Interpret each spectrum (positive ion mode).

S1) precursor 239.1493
89.0598 / 100 [C4H9O2+ loss of C6H14O4]
133.0858 / 40 [C6H13O3+ loss of C4H10O3]
239.1488 / 12 [C10H23O6+ precursor]
177.1119 / 5 [C8H17O4+ loss of C2H6O2]
151.0964 / 3
195.1224 / 3
Assignment: Ion formula C10H23O6+; adduct and structure open. Class: Organooxygen compounds. RT = 2.7 min

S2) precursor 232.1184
101.0601 / 100 [C5H9O2+ loss of C5H9NO3]
232.1173 / 100 [C10H18NO5+ precursor]
114.0915 / 54 [C6H12NO+ loss of C4H6O4]
98.0604 / 51 [C5H8NO+ loss of C5H10O4]
170.0634 / 50
214.1073 / 40 [C10H16NO4+ loss of H2O]
197.0805 / 32 [C10H13O4+ loss of H2O + NH3]
126.0551 / 23 [C6H8NO2+ loss of C4H10O3]
215.0914 / 22 [C10H15O5+ loss of NH3]
132.1020 / 21 [C6H14NO2+ loss of C4H4O3]
84.0446 / 16 [C4H6NO+ loss of C6H12O4]
196.0963 / 16 [C10H14NO3+ loss of 2 H2O]
113.0602 / 14 [C6H9O2+ loss of C4H9NO3]
151.0752 / 13 [C9H11O2+ loss of CH7NO3]
179.0708 / 11 [C10H11O3+ loss of 2 H2O + NH3]
137.0595 / 10 [C8H9O2+ loss of C2H9NO3]
105.9629 / 10
155.0697 / 10 [C8H11O3+ loss of C2H7NO2]
168.0646 / 10
172.0961 / 10 [C8H14NO3+ loss of C2H4O2]
96.0806 / 10 [C6H10N+ loss of C4H8O5]
190.1068 / 10 [C8H16NO4+ loss of C2H2O]
95.0491 / 9 [C6H7O+ loss of C4H11NO4]
109.0647 / 8 [C7H9O+ loss of C3H9NO4]
89.0595 / 8 [C4H9O2+ loss of C6H9NO3]
167.9627 / 8
168.1017 / 8 [C9H14NO2+ loss of CH2O2 + H2O]
100.0755 / 8 [C5H10NO+ loss of C5H8O4]
149.9523 / 8
83.0488 / 8 [C5H7O+ loss of C5H11NO4]
140.0699 / 7 [C7H10NO2+ loss of C3H8O3]
86.0600 / 7 [C4H8NO+ loss of C6H10O4]
101.0231 / 7 [C4H5O3+ loss of C6H13NO2]
158.0803 / 6 [C7H12NO3+ loss of C3H6O2]
99.0439 / 6 [C5H7O2+ loss of C5H11NO3]
58.0651 / 6 [C3H8N+ loss of C7H10O5]
Assignment: Ion formula C10H18NO5+; adduct and structure open. RT = 2.7 min

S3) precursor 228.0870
168.0654 / 100 [C8H10NO3+ loss of C2H4O2]
228.0858 / 76 [C10H14NO5+ precursor]
210.0762 / 30 [C10H12NO4+ loss of H2O]
182.0811 / 29 [C9H12NO3+ loss of CH2O2]
192.0651 / 10 [C10H10NO3+ loss of 2 H2O]
163.9404 / 10
150.0549 / 9 [C8H8NO2+ loss of C2H6O3]
136.0756 / 9 [C8H10NO+ loss of C2H4O4]
164.0704 / 9 [C9H10NO2+ loss of CH2O2 + H2O]
181.9507 / 8
166.0863 / 7 [C9H12NO2+ loss of CH2O3]
122.0600 / 7 [C7H8NO+ loss of C3H6O4]
108.0445 / 6 [C6H6NO+ loss of C4H8O4]
210.1107 / 6
148.0757 / 5 [C9H10NO+ loss of CH4O4]
163.9647 / 5
119.9752 / 5
128.9509 / 5
186.9560 / 4
140.0704 / 4
146.9613 / 3
110.0607 / 2
116.9522 / 2
Assignment: Ion C10H14NO5+, likely [M+H]+ of C10H13NO5; structure open. RT = 2.8 min.
Candidates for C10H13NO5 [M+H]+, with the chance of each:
  O=C(O)CCc1c[nH]c(CO)c1CC(=O)O 7%
  2-[(3-oxocyclohexen-1-yl)amino]butanedioic acid, O=C(O)CC(NC1=CC(=O)CCC1)C(=O)O 4%
  other 89%

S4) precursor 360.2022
102.0917 / 100 [C5H12NO+]
360.2020 / 64 [C17H30NO7+ precursor]
123.1170 / 22 [C9H15+]
62.0602 / 6 [C2H8NO+]
81.0700 / 5 [C6H9+]
128.1070 / 5 [C7H14NO+]
72.0808 / 4 [C4H10N+]
184.1697 / 2
84.0811 / 2
58.0653 / 2
Assignment: Ion formula C17H30NO7+; adduct and structure open. RT = 2.8 min

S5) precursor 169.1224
111.0806 / 100 [C7H11O+ loss of C3H6O]
169.1219 / 30 [C10H17O2+ precursor]
99.0443 / 15 [C5H7O2+ loss of C5H10]
93.0701 / 11 [C7H9+ loss of C3H8O2]
97.0651 / 6 [C6H9O+ loss of C4H8O]
85.0649 / 6 [C5H9O+ loss of C5H8O]
100.0759 / 6
109.0650 / 6 [C7H9O+ loss of C3H8O]
151.1117 / 6 [C10H15O+ loss of H2O]
71.0491 / 4 [C4H7O+ loss of C6H10O]
123.0805 / 4
109.1014 / 4
81.0700 / 3
95.0494 / 3
121.1012 / 3
69.0335 / 3
67.0543 / 3
141.0546 / 2
133.1010 / 2
152.0943 / 2
69.0699 / 2
141.0909 / 2
95.0858 / 2
Assignment: Ion formula C10H17O2+; adduct and structure open. RT = 2.7 min

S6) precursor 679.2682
138.0549 / 100 [C7H8NO2+]
204.0866 / 61 [C8H14NO5+ HexNAc oxonium]
168.0654 / 43 [C8H10NO3+]
186.0759 / 40 [C8H12NO4+]
126.0550 / 38 [C6H8NO2+]
329.1346 / 38 [C14H21N2O7+]
148.0605 / 30 [C5H10NO4+ (piece *NC(CCC(=O)O)C(=O)O)]
144.0656 / 23 [C6H10NO3+]
301.1396 / 22 [C13H21N2O6+]
291.1189 / 13 [C11H19N2O7+ (piece *OC(C)C(=O)NC(C)C(=O)NC(CCC(=O)O)C(=O)O)]
476.1866 / 10
84.0445 / 9 [C4H6NO+]
98.0603 / 5 [C5H8NO+]
116.0708 / 5 [C5H10NO2+]
96.0446 / 4 [C5H6NO+]
102.0553 / 4 [C4H8NO2+]
222.0974 / 2
130.0499 / 2 [C5H8NO3+]
Assignment: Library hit: (NAG)(anNAM)-Ae; C27H42N4O16; [M+H]+; CC(=O)NC1C(OC2C3COC(O3)C(NC(C)=O)C2OC(C)C(=O)NC(C)C(=O)NC(CCC(=O)O)C(=O)O)OC(CO)C(O)C1O. RT = 2.7 min

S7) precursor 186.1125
116.0708 / 100 [C5H10NO2+ loss of C4H6O]
186.1122 / 81 [C9H16NO3+ precursor]
168.1015 / 44 [C9H14NO2+ loss of H2O]
98.0967 / 39 [C6H12N+ loss of C3H4O3]
168.1380 / 27
116.1071 / 24 [C6H14NO+ loss of C3H2O2]
112.0760 / 21 [C6H10NO+ loss of C3H6O2]
140.1067 / 20 [C8H14NO+ loss of CH2O2]
98.0603 / 20 [C5H8NO+ loss of C4H8O2]
86.0602 / 18 [C4H8NO+ loss of C5H8O2]
71.0492 / 17 [C4H7O+ loss of C5H9NO2]
128.1070 / 15 [C7H14NO+ loss of C2H2O2]
128.0705 / 14 [C6H10NO2+ loss of C3H6O]
168.0644 / 13
100.0760 / 11 [C5H10NO+ loss of C4H6O2]
70.0651 / 10 [C4H8N+ loss of C5H8O3]
60.0445 / 10 [C2H6NO+ loss of C7H10O2]
126.0913 / 9 [C7H12NO+ loss of C2H4O2]
140.0704 / 9 [C7H10NO2+ loss of C2H6O]
138.0547 / 8 [C7H8NO2+ loss of C2H8O]
126.0547 / 8 [C6H8NO2+ loss of C3H8O]
110.0607 / 8 [C6H8NO+ loss of C3H8O2]
144.0658 / 7 [C6H10NO3+ loss of C3H6]
114.0913 / 7 [C6H12NO+ loss of C3H4O2]
127.0950 / 7
124.0754 / 7 [C7H10NO+ loss of C2H6O2]
109.0649 / 6 [C7H9O+ loss of C2H7NO2]
127.0752 / 6 [C7H11O2+ loss of C2H5NO]
97.0651 / 6 [C6H9O+ loss of C3H7NO2]
89.0596 / 6 [C4H9O2+ loss of C5H7NO]
81.0701 / 6 [C6H9+ loss of C3H7NO3]
97.0287 / 6 [C5H5O2+ loss of C4H11NO]
95.0493 / 6 [C6H7O+ loss of C3H9NO2]
85.0649 / 5 [C5H9O+ loss of C4H7NO2]
151.0757 / 5 [C9H11O2+ loss of H2O + NH3]
69.0699 / 5 [C5H9+ loss of C4H7NO3]
Assignment: Ion formula C9H16NO3+; adduct and structure open. RT = 2.8 min

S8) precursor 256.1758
89.0599 / 100 [C4H9O2+ (piece *CCOCCO)]
239.1490 / 83 [C10H23O6+ loss of NH3]
133.0859 / 64 [C6H13O3+ (piece *CCOCCOCCO)]
177.1121 / 10 [C8H17O4+ (piece *CCOCCOCCOCCO)]
151.0965 / 6 [C6H15O4+ (piece *OCCOCCOCCO)]
195.1229 / 3
Assignment: Best structure, with high confidence: pentaethylene glycol, OCCOCCOCCOCCOCCO (C10H22O6, [M+NH4]+). RT = 2.8 min.
Candidates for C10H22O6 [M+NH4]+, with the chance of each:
  pentaethylene glycol, OCCOCCOCCOCCOCCO 91%
  other 9%

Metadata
Study organism: Cyanobacteria
MS platform: Q Exactive
Preparation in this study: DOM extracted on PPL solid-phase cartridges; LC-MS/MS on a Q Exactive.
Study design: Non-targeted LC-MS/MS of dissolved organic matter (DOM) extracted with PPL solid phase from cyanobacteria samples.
Extract: PPL solid phase extraction
Material: dissolved organic matter PPL extract
Project: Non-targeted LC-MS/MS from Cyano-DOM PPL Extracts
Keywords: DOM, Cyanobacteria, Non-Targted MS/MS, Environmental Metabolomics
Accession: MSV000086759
